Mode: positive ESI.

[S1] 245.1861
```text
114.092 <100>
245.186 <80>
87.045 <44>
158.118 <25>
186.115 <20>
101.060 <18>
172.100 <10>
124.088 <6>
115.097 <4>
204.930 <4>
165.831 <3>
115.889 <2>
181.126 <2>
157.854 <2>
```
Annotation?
Composition C12H25N2O3+; not identified further. (p = 1.00). Eluted at 142 s.

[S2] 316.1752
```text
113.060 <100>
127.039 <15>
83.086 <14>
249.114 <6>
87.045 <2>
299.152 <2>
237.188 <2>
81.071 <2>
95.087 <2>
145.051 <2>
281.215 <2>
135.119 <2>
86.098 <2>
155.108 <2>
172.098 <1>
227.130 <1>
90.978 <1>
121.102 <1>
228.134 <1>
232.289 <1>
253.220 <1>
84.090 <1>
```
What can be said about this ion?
Main product ions: 249.114 C14H17O4+, 127.039 C6H7O3+, 113.060 C6H9O2+, 83.086 C6H11+. Composition C15H26NO6+; not identified further. (p = 0.99). Eluted at 292 s.

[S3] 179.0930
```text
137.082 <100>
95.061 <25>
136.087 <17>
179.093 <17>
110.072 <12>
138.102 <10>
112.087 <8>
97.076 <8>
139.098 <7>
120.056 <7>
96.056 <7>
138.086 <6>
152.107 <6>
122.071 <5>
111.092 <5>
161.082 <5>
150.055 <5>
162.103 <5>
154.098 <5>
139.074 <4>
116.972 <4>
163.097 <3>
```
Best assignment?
Fragments: 137.082 C6H9N4+, 136.087 C7H10N3+, 95.061 C5H7N2+. Composition C8H11N4O+; not identified further. (p = 0.96). Eluted at 37 s.

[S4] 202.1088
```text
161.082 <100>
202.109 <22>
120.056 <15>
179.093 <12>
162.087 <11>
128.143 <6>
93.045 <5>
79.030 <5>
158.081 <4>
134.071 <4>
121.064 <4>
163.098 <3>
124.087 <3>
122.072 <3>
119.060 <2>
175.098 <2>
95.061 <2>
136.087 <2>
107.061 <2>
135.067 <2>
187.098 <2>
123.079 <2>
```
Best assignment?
Composition C10H12N5+; not identified further. (p = 0.99). Eluted at 43 s.

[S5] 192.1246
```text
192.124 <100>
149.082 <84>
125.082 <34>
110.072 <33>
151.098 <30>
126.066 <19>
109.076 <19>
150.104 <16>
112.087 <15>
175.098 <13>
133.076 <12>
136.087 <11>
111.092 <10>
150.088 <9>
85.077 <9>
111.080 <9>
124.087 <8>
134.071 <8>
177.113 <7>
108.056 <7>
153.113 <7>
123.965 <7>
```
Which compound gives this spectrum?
Fragment formulas: 149.082 C7H9N4+, 125.082 C5H9N4+. Composition C9H14N5+; not identified further. (p = 0.98). Eluted at 33 s.

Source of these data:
Acquired on: Q-Exactive
Method: Q-Exactive LC-MS/MS
Run type: blank
Data set: 3D-Maize I
